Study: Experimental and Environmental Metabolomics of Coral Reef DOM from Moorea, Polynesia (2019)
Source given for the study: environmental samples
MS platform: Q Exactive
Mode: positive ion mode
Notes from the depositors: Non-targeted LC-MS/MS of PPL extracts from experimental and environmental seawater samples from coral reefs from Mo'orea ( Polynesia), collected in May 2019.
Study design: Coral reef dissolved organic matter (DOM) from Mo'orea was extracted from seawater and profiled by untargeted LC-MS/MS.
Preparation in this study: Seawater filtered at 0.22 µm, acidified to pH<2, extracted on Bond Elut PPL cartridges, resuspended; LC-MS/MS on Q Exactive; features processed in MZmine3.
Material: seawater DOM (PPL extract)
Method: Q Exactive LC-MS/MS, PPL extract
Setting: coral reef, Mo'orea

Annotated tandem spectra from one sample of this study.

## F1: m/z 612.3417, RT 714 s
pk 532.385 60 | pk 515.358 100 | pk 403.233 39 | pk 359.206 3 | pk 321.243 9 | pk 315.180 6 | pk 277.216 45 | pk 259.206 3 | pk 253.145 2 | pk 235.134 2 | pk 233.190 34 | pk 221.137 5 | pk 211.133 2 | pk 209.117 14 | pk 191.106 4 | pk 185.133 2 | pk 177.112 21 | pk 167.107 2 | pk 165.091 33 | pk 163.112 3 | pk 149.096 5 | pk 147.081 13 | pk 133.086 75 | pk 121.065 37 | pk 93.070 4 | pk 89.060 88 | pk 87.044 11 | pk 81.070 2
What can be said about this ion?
Ion formula C28H54NO11S+; adduct and structure open. Class: Benzene and substituted derivatives.
Annotated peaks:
  87.044 C4H7O2+
  89.060 C4H9O2+
  121.065 C8H9O+
  133.086 C6H13O3+
  147.081 C10H11O+
  149.096 C10H13O+
  165.091 C10H13O2+
  177.112 C8H17O4+
  191.106 C12H15O2+
  209.117 C12H17O3+
  233.190 C16H25O+
  277.216 C18H29O2+
  315.180 C16H27O6+
  321.243 C20H33O3+
  403.233 C20H35O8+
  515.358 C28H51O8+ (loss of H3NO3S)
  532.385 C28H54NO8+ (loss of SO3)

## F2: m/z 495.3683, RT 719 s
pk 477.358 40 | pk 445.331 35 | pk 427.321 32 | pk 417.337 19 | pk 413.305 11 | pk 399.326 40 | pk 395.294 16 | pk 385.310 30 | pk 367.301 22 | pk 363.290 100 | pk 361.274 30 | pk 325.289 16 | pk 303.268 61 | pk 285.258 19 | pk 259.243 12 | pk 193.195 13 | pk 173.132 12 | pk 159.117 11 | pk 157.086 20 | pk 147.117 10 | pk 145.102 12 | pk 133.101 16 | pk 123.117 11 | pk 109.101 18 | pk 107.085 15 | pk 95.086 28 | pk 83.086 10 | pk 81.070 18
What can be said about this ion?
Ion formula C29H51O6+; adduct and structure open.
Annotated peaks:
  81.070 C6H9+
  83.086 C6H11+
  95.086 C7H11+
  107.085 C8H11+
  109.101 C8H13+
  123.117 C9H15+
  133.101 C10H13+
  145.102 C11H13+
  147.117 C11H15+
  157.086 C8H13O3+
  159.117 C12H15+
  173.132 C13H17+
  193.195 C14H25+
  259.243 C19H31+
  285.258 C21H33+
  303.268 C21H35O+ (loss of C8H16O5)
  361.274 C23H37O3+ (loss of C6H14O3)
  363.290 C23H39O3+ (loss of C6H12O3)
  367.301 C26H39O+ (loss of C3H12O5)
  385.310 C26H41O2+ (loss of C3H10O4)
  395.294 C27H39O2+ (loss of C2H12O4)
  399.326 C27H43O2+ (loss of C2H8O4)
  413.305 C27H41O3+ (loss of C2H10O3)
  417.337 C27H45O3+ (loss of C2H6O3)
  427.321 C28H43O3+ (loss of CH8O3)
  445.331 C28H45O4+ (loss of CH6O2)
  477.358 C29H49O5+ (loss of H2O)

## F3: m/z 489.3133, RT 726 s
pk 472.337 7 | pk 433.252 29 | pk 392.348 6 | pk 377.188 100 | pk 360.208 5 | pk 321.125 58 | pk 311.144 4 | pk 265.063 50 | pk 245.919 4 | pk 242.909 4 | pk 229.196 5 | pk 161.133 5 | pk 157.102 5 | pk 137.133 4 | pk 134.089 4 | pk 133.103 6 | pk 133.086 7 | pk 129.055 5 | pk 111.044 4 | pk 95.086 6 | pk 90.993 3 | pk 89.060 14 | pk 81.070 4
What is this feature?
Ion C29H46O4P+, likely [M+H]+ of C29H45O4P; structure open.
Ranked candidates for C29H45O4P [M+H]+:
  bis(2,4-ditert-butylphenyl) methyl phosphate, COP(=O)(Oc1ccc(C(C)(C)C)cc1C(C)(C)C)Oc1ccc(C(C)(C)C)cc1C(C)(C)C (30%)
  Cc1cc(C(C)(C)C)c(OP(=O)(O)Oc2ccc(C(C)(C)C)cc2C(C)(C)C)c(C(C)(C)C)c1 (in silico) (8%)
  other (62%)
Annotated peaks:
  81.070 C6H9+
  95.086 C7H11+
  157.102 C12H13+
  161.133 C12H17+
  265.063 C13H14O4P+
  321.125 C17H22O4P+ (loss of C12H24)
  377.188 C21H30O4P+ (loss of C8H16)

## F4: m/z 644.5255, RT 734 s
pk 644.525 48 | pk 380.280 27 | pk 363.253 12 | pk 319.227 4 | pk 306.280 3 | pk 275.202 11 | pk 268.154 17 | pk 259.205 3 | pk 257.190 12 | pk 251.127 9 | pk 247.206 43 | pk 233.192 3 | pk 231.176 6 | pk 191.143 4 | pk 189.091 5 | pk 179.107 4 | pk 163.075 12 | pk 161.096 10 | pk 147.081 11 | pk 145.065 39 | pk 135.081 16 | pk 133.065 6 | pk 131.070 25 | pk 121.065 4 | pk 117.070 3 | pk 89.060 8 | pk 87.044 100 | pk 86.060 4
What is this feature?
Ion formula probably C40H70NO5+.
Annotated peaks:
  86.060 C4H8NO+
  87.044 C4H7O2+
  121.065 C8H9O+
  131.070 C6H11O3+
  133.065 C9H9O+
  135.081 C9H11O+
  145.065 C10H9O+
  147.081 C10H11O+
  161.096 C11H13O+
  163.075 C10H11O2+
  179.107 C11H15O2+
  189.091 C12H13O2+
  191.143 C13H19O+
  231.176 C16H23O+
  247.206 C17H27O+
  251.127 C14H19O4+
  257.190 C18H25O+
  268.154 C14H22NO4+
  275.202 C18H27O2+
  319.227 C20H31O3+
  363.253 C22H35O4+
  380.280 C22H38NO4+
  644.525 C40H70NO5+ precursor

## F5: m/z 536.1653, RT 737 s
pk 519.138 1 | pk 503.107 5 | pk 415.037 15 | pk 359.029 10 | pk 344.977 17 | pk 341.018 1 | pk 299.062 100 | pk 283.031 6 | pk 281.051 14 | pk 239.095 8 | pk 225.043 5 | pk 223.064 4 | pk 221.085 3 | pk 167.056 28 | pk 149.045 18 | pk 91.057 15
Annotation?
Not annotated.

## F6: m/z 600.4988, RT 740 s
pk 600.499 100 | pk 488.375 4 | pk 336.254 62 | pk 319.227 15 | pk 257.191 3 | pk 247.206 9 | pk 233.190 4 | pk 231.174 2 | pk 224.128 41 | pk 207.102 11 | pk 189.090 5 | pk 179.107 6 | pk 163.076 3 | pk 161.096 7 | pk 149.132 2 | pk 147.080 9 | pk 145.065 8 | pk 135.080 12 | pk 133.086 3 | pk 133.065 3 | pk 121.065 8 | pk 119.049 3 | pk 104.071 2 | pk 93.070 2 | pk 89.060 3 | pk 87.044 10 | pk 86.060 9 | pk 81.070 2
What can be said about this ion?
Ion formula C38H66NO4+; adduct and structure open.
Annotated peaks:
  86.060 C4H8NO+
  87.044 C4H7O2+
  119.049 C8H7O+
  121.065 C8H9O+
  133.065 C9H9O+
  135.080 C9H11O+
  145.065 C10H9O+
  147.080 C10H11O+
  161.096 C11H13O+
  163.076 C10H11O2+
  179.107 C11H15O2+
  189.090 C12H13O2+
  207.102 C12H15O3+
  224.128 C12H18NO3+
  233.190 C16H25O+
  247.206 C17H27O+
  319.227 C20H31O3+
  336.254 C20H34NO3+
  488.375 C30H50NO4+ (loss of C8H16)
  600.499 C38H66NO4+ precursor

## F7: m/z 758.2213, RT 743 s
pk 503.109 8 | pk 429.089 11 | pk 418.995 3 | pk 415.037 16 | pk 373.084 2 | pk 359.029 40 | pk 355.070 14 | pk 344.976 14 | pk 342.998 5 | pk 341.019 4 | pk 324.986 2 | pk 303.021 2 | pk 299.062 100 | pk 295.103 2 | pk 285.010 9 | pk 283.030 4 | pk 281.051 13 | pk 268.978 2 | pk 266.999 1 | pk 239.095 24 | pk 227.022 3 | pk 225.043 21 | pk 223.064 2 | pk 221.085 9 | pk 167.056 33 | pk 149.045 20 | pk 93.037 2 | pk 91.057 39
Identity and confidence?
Unknown.

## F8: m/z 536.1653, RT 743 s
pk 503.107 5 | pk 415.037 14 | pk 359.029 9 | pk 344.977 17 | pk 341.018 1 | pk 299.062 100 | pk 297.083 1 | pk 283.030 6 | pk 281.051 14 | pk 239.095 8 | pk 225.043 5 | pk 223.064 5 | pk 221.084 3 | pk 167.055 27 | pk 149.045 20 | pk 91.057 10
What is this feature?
Unknown.

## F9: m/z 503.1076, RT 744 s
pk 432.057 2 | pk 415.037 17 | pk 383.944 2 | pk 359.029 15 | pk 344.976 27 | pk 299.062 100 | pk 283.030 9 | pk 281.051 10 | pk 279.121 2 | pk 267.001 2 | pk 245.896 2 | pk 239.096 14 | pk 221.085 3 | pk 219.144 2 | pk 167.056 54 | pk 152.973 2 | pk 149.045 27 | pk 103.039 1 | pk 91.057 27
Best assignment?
No confident match or formula.

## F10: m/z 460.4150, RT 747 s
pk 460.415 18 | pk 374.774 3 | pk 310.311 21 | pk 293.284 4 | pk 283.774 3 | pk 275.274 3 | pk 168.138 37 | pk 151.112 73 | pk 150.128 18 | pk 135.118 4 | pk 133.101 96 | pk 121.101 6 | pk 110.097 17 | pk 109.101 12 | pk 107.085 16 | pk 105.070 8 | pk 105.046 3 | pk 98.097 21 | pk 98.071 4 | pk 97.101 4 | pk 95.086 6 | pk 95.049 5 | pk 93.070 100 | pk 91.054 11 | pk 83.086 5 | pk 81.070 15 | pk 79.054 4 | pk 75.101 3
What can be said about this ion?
Ion formula C30H54NO2+; adduct and structure open.
Annotated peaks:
  81.070 C6H9+
  83.086 C6H11+
  91.054 C7H7+
  93.070 C7H9+
  95.049 C6H7O+
  95.086 C7H11+
  97.101 C7H13+
  98.097 C6H12N+
  105.070 C8H9+
  107.085 C8H11+
  109.101 C8H13+
  110.097 C7H12N+
  121.101 C9H13+
  133.101 C10H13+
  150.128 C10H16N+
  151.112 C10H15O+
  168.138 C10H18NO+
  310.311 C20H40NO+ (loss of C10H14O)
  460.415 C30H54NO2+ precursor

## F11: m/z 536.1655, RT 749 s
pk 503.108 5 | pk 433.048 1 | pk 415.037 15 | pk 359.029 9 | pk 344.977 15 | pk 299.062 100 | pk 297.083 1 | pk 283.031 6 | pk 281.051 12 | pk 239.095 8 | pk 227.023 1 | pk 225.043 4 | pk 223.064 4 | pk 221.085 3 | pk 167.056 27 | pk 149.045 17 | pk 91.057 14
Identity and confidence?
Not annotated.

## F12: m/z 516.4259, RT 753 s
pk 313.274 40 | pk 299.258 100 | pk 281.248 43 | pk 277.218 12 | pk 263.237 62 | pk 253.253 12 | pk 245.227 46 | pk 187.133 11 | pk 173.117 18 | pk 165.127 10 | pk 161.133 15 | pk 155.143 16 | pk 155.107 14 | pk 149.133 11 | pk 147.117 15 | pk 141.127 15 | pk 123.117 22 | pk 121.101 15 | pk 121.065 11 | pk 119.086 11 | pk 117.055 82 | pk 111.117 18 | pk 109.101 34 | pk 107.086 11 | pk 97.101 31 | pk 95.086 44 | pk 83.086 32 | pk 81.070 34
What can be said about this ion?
Ion C29H58NO6+, likely [M+NH4]+ of C29H54O6; structure open.
Annotated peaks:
  81.070 C6H9+
  83.086 C6H11+
  95.086 C7H11+
  97.101 C7H13+
  107.086 C8H11+
  109.101 C8H13+
  111.117 C8H15+
  117.055 C5H9O3+
  119.086 C9H11+
  121.065 C8H9O+
  121.101 C9H13+
  123.117 C9H15+
  141.127 C9H17O+
  147.117 C11H15+
  149.133 C11H17+
  155.107 C9H15O2+
  155.143 C10H19O+
  161.133 C12H17+
  165.127 C11H17O+
  173.117 C9H17O3+
  187.133 C10H19O3+
  245.227 C18H29+
  253.253 C17H33O+
  263.237 C18H31O+
  281.248 C18H33O2+
  299.258 C18H35O3+
  313.274 C19H37O3+

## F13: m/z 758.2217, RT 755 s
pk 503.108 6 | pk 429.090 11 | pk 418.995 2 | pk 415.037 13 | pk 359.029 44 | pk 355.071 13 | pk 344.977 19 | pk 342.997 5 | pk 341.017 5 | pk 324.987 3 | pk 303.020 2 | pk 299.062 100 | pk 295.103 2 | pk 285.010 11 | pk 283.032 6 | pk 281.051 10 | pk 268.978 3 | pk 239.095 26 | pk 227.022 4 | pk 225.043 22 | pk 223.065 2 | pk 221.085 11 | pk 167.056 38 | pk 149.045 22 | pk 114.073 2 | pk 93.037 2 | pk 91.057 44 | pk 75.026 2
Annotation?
Unknown.

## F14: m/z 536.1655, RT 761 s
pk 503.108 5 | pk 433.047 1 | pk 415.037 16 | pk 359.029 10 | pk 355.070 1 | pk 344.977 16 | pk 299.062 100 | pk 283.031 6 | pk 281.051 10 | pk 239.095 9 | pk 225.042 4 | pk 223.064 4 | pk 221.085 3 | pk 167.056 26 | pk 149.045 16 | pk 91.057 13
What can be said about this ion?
Unassigned.

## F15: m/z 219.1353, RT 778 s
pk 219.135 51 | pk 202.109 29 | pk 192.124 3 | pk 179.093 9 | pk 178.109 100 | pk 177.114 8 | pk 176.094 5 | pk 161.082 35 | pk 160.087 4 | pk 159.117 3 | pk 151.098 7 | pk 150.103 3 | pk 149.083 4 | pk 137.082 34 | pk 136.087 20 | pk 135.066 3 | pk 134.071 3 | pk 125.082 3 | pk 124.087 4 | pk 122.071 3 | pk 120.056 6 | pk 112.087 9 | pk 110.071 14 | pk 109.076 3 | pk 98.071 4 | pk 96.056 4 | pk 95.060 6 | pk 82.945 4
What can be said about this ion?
Ion formula C10H15N6+; adduct and structure open.
Annotated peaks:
  95.060 C5H7N2+ (loss of C5H8N4)
  96.056 C4H6N3+ (loss of C6H9N3)
  110.071 C5H8N3+ (loss of C5H7N3)
  112.087 C5H10N3+ (loss of C5H5N3)
  120.056 C6H6N3+ (loss of C4H9N3)
  136.087 C7H10N3+ (loss of C3H5N3)
  137.082 C6H9N4+ (loss of C4H6N2)
  151.098 C7H11N4+ (loss of C3H4N2)
  160.087 C9H10N3+ (loss of CH5N3)
  161.082 C8H9N4+ (loss of C2H6N2)
  176.094 C8H10N5+ (loss of C2H5N)
  178.109 C8H12N5+ (loss of C2H3N)
  202.109 C10H12N5+ (loss of NH3)
  219.135 C10H15N6+ precursor
